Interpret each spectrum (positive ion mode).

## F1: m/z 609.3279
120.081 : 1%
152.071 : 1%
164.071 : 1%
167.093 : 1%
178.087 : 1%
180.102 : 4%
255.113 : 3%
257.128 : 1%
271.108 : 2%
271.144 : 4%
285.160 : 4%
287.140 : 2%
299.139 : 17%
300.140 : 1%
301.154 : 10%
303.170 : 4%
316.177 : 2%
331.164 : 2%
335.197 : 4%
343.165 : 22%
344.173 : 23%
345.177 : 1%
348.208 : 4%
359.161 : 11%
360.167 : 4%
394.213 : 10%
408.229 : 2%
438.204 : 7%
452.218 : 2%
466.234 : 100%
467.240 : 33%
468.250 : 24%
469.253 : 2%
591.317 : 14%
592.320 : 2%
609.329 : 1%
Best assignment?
Likely formula C33H44N4O7 ([M+H]+, ion C33H45N4O7+). Likely class: Tetrapyrroles and derivatives. Confidence 0.93. Elutes at 3.6 min.
Peaks:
180.102 C10H14NO2+
271.144 C16H19N2O2+
299.139 C17H19N2O3+
301.154 C17H21N2O3+
343.165 C19H23N2O4+
344.173 C19H24N2O4+•
348.208 C22H26N3O+
359.161 C19H23N2O5+
394.213 C23H28N3O3+
466.234 C26H32N3O5+
468.250 C26H34N3O5+
591.317 C33H43N4O6+ (H2O lost)
609.329 C33H45N4O7+ (precursor)

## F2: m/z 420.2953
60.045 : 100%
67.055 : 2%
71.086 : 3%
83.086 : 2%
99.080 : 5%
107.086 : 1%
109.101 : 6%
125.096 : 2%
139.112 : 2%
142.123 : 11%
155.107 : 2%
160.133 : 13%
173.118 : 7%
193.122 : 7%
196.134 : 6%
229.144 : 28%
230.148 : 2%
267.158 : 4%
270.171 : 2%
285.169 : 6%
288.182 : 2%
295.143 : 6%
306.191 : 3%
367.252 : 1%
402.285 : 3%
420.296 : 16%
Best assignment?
Best formula C21H41NO7 as [M+H]+; not identified further. Elutes at 3.6 min.
Peaks:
60.045 C2H6NO+
99.080 C6H11O+
109.101 C8H13+
142.123 C8H16NO+
160.133 C8H18NO2+
173.118 C9H17O3+
193.122 C12H17O2+
196.134 C11H18NO2+
229.144 C12H21O4+
420.296 C21H42NO7+ (precursor)

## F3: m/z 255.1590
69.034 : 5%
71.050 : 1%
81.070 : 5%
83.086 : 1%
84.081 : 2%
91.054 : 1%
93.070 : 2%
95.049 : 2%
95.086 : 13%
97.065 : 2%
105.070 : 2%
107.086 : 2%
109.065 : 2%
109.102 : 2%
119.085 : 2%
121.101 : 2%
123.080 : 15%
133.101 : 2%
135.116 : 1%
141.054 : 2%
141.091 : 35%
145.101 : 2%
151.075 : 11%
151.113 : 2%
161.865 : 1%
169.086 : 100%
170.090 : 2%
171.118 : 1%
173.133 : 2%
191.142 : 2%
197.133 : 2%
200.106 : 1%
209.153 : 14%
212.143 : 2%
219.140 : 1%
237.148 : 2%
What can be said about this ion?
Composition C14H23O4+; not identified further. Confidence 1.00. Elutes at 3.6 min.
Peaks:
69.034 C4H5O+
81.070 C6H9+
95.086 C7H11+
123.080 C8H11O+
141.091 C8H13O2+
151.075 C9H11O2+
169.086 C9H13O3+ (C5H10O lost)
209.153 C13H21O2+ (CH2O2 lost)

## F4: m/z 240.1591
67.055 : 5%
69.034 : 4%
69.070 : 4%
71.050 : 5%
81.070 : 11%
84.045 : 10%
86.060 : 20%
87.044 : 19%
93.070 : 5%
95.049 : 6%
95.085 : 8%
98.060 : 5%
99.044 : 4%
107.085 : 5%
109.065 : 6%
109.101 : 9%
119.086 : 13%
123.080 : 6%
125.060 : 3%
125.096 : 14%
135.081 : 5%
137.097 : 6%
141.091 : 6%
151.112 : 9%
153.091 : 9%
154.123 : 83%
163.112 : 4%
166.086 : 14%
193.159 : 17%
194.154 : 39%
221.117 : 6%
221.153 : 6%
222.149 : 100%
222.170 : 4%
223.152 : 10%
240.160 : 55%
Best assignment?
Likely formula C13H21NO3 ([M+H]+, ion C13H22NO3+). Confidence 0.79. Elutes at 3.6 min.
Peaks:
67.055 C5H7+
69.034 C4H5O+
69.070 C5H9+
71.050 C4H7O+
81.070 C6H9+
84.045 C4H6NO+
86.060 C4H8NO+
87.044 C4H7O2+
93.070 C7H9+
95.049 C6H7O+
95.085 C7H11+
98.060 C5H8NO+
107.085 C8H11+
109.065 C7H9O+
109.101 C8H13+
119.086 C9H11+
123.080 C8H11O+
125.096 C8H13O+
135.081 C9H11O+
137.097 C9H13O+
141.091 C8H13O2+ (C5H9NO lost)
151.112 C10H15O+ (C3H7NO2 lost)
153.091 C9H13O2+ (C4H9NO lost)
154.123 C9H16NO+ (C4H6O2 lost)
166.086 C9H12NO2+ (C4H10O lost)
194.154 C12H20NO+ (CH2O2 lost)
222.149 C13H20NO2+ (H2O lost)
240.160 C13H22NO3+ (precursor)

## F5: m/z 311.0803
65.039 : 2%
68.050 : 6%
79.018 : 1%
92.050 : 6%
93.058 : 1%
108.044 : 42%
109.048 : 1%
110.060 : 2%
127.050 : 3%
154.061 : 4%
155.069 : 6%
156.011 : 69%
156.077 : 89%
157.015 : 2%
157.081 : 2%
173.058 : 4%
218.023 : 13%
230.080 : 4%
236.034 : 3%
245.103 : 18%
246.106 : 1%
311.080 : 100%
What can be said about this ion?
C12H14N4O4S, seen as [M+H]+. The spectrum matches Sulfadimethoxine, COc1cc(NS(=O)(=O)c2ccc(N)cc2)nc(OC)n1 (MSI level 2). Could also be Sulfadoxine (COc1ncnc(NS(=O)(=O)c2ccc(N)cc2)c1OC). (Benzenoids / Benzene and substituted derivatives). Elutes at 3.6 min.
Peaks:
65.039 C5H5+
92.050 C6H6N+
108.044 C6H6NO+
110.060 C6H8NO+
127.050 C5H7N2O2+
154.061 C6H8N3O2+
156.011 C6H6NO2S+
156.077 C6H10N3O2+
218.023 C6H8N3O4S+ (C6H7N lost)
245.103 C12H13N4O2+ (H2O2S lost)
311.080 C12H15N4O4S+ (precursor)

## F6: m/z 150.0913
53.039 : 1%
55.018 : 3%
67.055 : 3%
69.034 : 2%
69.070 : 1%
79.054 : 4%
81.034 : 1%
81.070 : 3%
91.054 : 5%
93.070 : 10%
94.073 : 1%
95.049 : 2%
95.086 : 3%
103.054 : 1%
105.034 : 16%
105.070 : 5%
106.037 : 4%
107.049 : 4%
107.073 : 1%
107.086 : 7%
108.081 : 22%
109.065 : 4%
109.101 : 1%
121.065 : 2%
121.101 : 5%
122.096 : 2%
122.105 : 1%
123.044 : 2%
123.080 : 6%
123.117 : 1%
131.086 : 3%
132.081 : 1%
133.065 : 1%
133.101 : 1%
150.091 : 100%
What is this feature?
Composition C9H12NO+; not identified further. Confidence 0.99. Elutes at 3.6 min.
Peaks:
53.039 C4H5+ (C5H7NO lost)
55.018 C3H3O+ (C6H9N lost)
67.055 C5H7+ (C4H5NO lost)
69.034 C4H5O+ (C5H7N lost)
69.070 C5H9+ (C4H3NO lost)
79.054 C6H7+ (C3H5NO lost)
81.070 C6H9+ (C3H3NO lost)
91.054 C7H7+ (C2H5NO lost)
93.070 C7H9+ (C2H3NO lost)
95.049 C6H7O+ (C3H5N lost)
95.086 C7H11+ (C2HNO lost)
103.054 C8H7+ (CH5NO lost)
105.034 C7H5O+ (C2H7N lost)
105.070 C8H9+ (CH3NO lost)
107.049 C7H7O+ (C2H5N lost)
107.086 C8H11+ (HNCO lost)
108.081 C7H10N+ (C2H2O lost)
109.065 C7H9O+ (C2H3N lost)
121.065 C8H9O+ (CH3N lost)
122.096 C8H12N+ (CO lost)
123.080 C8H11O+ (HCN lost)
132.081 C9H10N+ (H2O lost)
133.065 C9H9O+ (NH3 lost)
150.091 C9H12NO+ (precursor)

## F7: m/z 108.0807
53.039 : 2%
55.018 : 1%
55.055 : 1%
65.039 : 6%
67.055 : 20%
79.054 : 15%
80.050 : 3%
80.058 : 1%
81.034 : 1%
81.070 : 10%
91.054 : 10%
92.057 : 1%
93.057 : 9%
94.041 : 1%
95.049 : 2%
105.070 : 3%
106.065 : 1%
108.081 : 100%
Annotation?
Composition C7H10N+; not identified further. Confidence 1.00. May be an in-source fragment of F6. Elutes at 3.6 min.
Peaks:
53.039 C4H5+ (C3H5N lost)
65.039 C5H5+ (C2H5N lost)
67.055 C5H7+ (C2H3N lost)
79.054 C6H7+ (CH3N lost)
80.050 C5H6N+ (C2H4 lost)
81.070 C6H9+ (HCN lost)
91.054 C7H7+ (NH3 lost)
93.057 C6H7N+•
108.081 C7H10N+ (precursor)

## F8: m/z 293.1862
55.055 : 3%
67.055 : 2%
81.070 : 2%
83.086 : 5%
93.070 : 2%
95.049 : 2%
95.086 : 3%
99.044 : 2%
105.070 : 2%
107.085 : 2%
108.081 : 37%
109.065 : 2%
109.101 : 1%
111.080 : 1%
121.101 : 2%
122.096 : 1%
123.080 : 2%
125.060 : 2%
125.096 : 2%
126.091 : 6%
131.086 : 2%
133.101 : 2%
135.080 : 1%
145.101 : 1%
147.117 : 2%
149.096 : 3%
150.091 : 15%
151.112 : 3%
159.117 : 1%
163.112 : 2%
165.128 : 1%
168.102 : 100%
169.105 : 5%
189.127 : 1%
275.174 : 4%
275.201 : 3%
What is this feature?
Composition C16H25N2O3+; not identified further. Confidence 0.98. Elutes at 3.7 min.
Peaks:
83.086 C6H11+
108.081 C7H10N+
126.091 C7H12NO+
150.091 C9H12NO+
168.102 C9H14NO2+

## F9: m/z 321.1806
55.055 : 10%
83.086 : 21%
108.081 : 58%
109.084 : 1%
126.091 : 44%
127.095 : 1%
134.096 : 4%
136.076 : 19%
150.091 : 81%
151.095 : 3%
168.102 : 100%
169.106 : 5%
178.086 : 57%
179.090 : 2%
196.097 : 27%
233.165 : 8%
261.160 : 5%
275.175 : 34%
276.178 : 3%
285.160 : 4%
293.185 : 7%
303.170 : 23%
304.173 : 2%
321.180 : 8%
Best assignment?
Composition C17H25N2O4+; not identified further. Confidence 1.00. Elutes at 3.7 min.
Peaks:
55.055 C4H7+
83.086 C6H11+
108.081 C7H10N+
126.091 C7H12NO+
136.076 C8H10NO+
150.091 C9H12NO+
168.102 C9H14NO2+
178.086 C10H12NO2+
196.097 C10H14NO3+
233.165 C14H21N2O+ (C3H4O3 lost)
261.160 C15H21N2O2+ (C2H4O2 lost)
275.175 C16H23N2O2+ (CH2O2 lost)
293.185 C16H25N2O3+ (CO lost)
303.170 C17H23N2O3+ (H2O lost)
321.180 C17H25N2O4+ (precursor)

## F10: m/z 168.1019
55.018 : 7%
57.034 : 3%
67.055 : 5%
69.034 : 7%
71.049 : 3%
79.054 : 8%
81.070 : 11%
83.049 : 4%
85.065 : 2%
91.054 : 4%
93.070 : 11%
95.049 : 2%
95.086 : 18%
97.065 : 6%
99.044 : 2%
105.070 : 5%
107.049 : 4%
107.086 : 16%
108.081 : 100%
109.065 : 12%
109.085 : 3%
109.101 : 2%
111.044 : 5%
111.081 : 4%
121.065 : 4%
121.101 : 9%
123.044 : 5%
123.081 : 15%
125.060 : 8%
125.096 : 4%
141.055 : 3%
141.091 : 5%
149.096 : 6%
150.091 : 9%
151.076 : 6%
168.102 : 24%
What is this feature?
Composition C9H14NO2+; not identified further. Confidence 1.00. Elutes at 3.7 min.
Peaks:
55.018 C3H3O+
67.055 C5H7+
69.034 C4H5O+ (C5H9NO lost)
79.054 C6H7+ (C3H7NO2 lost)
81.070 C6H9+ (C3H5NO2 lost)
91.054 C7H7+ (C2H7NO2 lost)
93.070 C7H9+ (C2H5NO2 lost)
95.086 C7H11+ (C2H3NO2 lost)
97.065 C6H9O+ (C3H5NO lost)
105.070 C8H9+ (CH5NO2 lost)
107.086 C8H11+ (CH3NO2 lost)
108.081 C7H10N+ (C2H4O2 lost)
109.065 C7H9O+ (C2H5NO lost)
111.044 C6H7O2+ (C3H7N lost)
111.081 C7H11O+ (C2H3NO lost)
121.065 C8H9O+ (CH5NO lost)
123.044 C7H7O2+ (C2H7N lost)
123.081 C8H11O+ (CH3NO lost)
125.060 C7H9O2+ (C2H5N lost)
125.096 C8H13O+ (HNCO lost)
141.091 C8H13O2+ (HCN lost)
150.091 C9H12NO+ (H2O lost)
151.076 C9H11O2+ (NH3 lost)
168.102 C9H14NO2+ (precursor)

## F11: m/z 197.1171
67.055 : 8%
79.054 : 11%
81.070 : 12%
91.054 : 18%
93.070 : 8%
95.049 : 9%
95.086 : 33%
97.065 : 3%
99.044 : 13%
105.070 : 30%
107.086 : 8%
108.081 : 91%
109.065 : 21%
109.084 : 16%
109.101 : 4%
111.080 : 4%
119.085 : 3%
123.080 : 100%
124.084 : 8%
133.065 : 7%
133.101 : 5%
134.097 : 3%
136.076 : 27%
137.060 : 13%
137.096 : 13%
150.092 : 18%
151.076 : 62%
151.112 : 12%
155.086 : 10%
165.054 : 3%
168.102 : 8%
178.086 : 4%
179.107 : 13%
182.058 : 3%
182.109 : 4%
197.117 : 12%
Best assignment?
Composition C11H17O3+; not identified further. Confidence 1.00. Elutes at 3.7 min.
Peaks:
67.055 C5H7+
79.054 C6H7+
81.070 C6H9+
91.054 C7H7+
93.070 C7H9+
95.049 C6H7O+
95.086 C7H11+
99.044 C5H7O2+ (C6H10O lost)
105.070 C8H9+ (C3H8O3 lost)
107.086 C8H11+ (C3H6O3 lost)
109.065 C7H9O+ (C4H8O2 lost)
111.080 C7H11O+ (C4H6O2 lost)
123.080 C8H11O+ (C3H6O2 lost)
133.065 C9H9O+ (C2H8O2 lost)
133.101 C10H13+ (CH2O2 + H2O lost)
137.060 C8H9O2+ (C3H8O lost)
137.096 C9H13O+ (C2H4O2 lost)
151.076 C9H11O2+ (C2H6O lost)
151.112 C10H15O+ (CH2O2 lost)
179.107 C11H15O2+ (H2O lost)
197.117 C11H17O3+ (precursor)

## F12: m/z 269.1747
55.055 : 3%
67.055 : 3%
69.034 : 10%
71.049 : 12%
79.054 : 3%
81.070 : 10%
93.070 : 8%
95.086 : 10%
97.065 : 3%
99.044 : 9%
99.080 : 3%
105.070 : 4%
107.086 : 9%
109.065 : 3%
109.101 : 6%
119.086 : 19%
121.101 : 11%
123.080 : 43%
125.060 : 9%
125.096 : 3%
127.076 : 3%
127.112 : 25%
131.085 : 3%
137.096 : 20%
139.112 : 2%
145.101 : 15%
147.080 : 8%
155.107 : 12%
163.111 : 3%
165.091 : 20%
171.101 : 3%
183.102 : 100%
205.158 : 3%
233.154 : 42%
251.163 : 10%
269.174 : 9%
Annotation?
Composition C15H25O4+; not identified further. Confidence 1.00. Elutes at 3.7 min.
Peaks:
69.034 C4H5O+
71.049 C4H7O+
81.070 C6H9+
93.070 C7H9+
95.086 C7H11+
99.044 C5H7O2+
107.086 C8H11+
109.101 C8H13+
119.086 C9H11+
121.101 C9H13+
123.080 C8H11O+
125.060 C7H9O2+
127.112 C8H15O+
137.096 C9H13O+
145.101 C11H13+
147.080 C10H11O+
155.107 C9H15O2+
165.091 C10H13O2+
183.102 C10H15O3+ (C5H10O lost)
233.154 C15H21O2+ (2 H2O lost)
251.163 C15H23O3+ (H2O lost)
269.174 C15H25O4+ (precursor)

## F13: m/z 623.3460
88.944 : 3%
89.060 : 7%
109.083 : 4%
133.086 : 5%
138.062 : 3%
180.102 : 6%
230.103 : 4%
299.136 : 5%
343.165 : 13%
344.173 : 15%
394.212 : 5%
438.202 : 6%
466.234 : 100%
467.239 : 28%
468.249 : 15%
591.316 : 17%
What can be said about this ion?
Unknown. Elutes at 3.7 min.

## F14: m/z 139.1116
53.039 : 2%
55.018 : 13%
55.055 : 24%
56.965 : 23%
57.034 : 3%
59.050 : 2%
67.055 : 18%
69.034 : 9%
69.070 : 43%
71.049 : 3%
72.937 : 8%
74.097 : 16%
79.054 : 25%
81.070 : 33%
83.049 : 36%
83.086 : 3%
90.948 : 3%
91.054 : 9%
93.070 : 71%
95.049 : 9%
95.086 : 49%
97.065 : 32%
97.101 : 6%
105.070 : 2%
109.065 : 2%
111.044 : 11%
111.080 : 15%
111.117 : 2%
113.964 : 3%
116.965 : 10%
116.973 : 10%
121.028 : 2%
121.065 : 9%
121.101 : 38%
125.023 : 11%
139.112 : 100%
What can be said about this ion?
Composition C9H15O+; not identified further. Confidence 1.00. Elutes at 3.7 min.
Peaks:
55.018 C3H3O+ (C6H12 lost)
55.055 C4H7+ (C5H8O lost)
57.034 C3H5O+ (C6H10 lost)
67.055 C5H7+ (C4H8O lost)
69.034 C4H5O+ (C5H10 lost)
69.070 C5H9+ (C4H6O lost)
71.049 C4H7O+ (C5H8 lost)
79.054 C6H7+ (C3H8O lost)
81.070 C6H9+ (C3H6O lost)
83.049 C5H7O+ (C4H8 lost)
91.054 C7H7+ (C2H8O lost)
93.070 C7H9+ (C2H6O lost)
95.049 C6H7O+ (C3H8 lost)
95.086 C7H11+ (C2H4O lost)
97.065 C6H9O+ (C3H6 lost)
97.101 C7H13+ (C2H2O lost)
111.080 C7H11O+ (C2H4 lost)
121.101 C9H13+ (H2O lost)
139.112 C9H15O+ (precursor)

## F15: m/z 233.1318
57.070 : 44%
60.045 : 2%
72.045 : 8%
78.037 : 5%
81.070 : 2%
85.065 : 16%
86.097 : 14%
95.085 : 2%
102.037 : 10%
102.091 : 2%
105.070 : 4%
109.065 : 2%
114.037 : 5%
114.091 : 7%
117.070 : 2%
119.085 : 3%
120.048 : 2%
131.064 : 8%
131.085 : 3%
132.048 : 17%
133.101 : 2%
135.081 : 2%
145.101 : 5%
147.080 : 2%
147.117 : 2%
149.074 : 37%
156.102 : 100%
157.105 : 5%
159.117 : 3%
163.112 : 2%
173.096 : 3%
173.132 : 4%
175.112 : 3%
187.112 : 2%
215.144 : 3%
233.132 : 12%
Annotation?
Likely formula C10H20N2O2S ([M+H]+, ion C10H21N2O2S+). Likely class: Carboxylic acids and derivatives. Confidence 0.98. Elutes at 3.7 min.
Peaks:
57.070 C4H9+
72.045 C3H6NO+
78.037 C2H8NS+
85.065 C5H9O+
86.097 C5H12N+
102.037 C4H8NS+
114.037 C5H8NS+
114.091 C6H12NO+
131.064 C5H11N2S+
132.048 C5H10NOS+
149.074 C5H13N2OS+ (C5H8O lost)
156.102 C8H14NO2+ (C2H7NS lost)
233.132 C10H21N2O2S+ (precursor)
Ranked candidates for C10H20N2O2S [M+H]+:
0.15 CCC(C)C(=O)NCCC(=O)NCCS (in silico)
0.85 something else

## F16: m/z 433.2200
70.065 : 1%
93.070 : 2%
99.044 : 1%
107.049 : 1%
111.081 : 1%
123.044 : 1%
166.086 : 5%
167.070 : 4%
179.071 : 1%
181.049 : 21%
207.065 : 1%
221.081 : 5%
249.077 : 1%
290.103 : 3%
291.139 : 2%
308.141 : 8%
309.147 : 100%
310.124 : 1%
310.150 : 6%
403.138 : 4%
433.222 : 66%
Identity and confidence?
No annotation. Elutes at 3.7 min.

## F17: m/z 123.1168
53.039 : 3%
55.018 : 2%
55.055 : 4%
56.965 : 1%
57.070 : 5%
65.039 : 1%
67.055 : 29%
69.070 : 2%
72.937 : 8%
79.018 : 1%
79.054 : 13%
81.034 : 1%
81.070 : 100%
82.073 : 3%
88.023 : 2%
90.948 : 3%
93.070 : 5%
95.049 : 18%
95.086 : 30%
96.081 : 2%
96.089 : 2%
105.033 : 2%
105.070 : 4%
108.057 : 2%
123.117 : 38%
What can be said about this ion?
Composition C9H15+; not identified further. Confidence 1.00. Elutes at 3.8 min.
Peaks:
55.055 C4H7+ (C5H8 lost)
57.070 C4H9+ (C5H6 lost)
67.055 C5H7+ (C4H8 lost)
79.054 C6H7+ (C3H8 lost)
81.070 C6H9+ (C3H6 lost)
93.070 C7H9+ (C2H6 lost)
95.086 C7H11+ (C2H4 lost)
123.117 C9H15+ (precursor)

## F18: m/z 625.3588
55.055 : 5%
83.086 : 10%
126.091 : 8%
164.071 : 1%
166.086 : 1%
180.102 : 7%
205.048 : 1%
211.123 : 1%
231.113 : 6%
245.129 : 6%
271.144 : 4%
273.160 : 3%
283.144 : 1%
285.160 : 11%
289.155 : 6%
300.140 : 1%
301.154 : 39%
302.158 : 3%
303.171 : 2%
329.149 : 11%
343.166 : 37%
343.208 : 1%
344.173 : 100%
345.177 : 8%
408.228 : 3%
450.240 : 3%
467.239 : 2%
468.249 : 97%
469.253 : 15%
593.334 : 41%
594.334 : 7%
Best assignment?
Likely formula C34H48N4O7 ([M+H]+, ion C34H49N4O7+). Likely class: Tetrapyrroles and derivatives. Confidence 0.98. Elutes at 3.8 min.
Peaks:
55.055 C4H7+
83.086 C6H11+
126.091 C7H12NO+
180.102 C10H14NO2+
231.113 C13H15N2O2+
245.129 C14H17N2O2+
271.144 C16H19N2O2+
285.160 C17H21N2O2+
289.155 C16H21N2O3+
301.154 C17H21N2O3+
329.149 C18H21N2O4+
343.166 C19H23N2O4+
344.173 C19H24N2O4+•
468.249 C26H34N3O5+
593.334 C33H45N4O6+ (CH4O lost)

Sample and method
Organism: Homo sapiens
Instrument: Q Exactive
Sample metadata: extract: ethanol-water (9:1); method: C18 reverse phase, positive mode, Q Exactive; time: visit 1; material: stool; treatment: sleep restriction/sleep loss
Project: ONR Primary - Stool
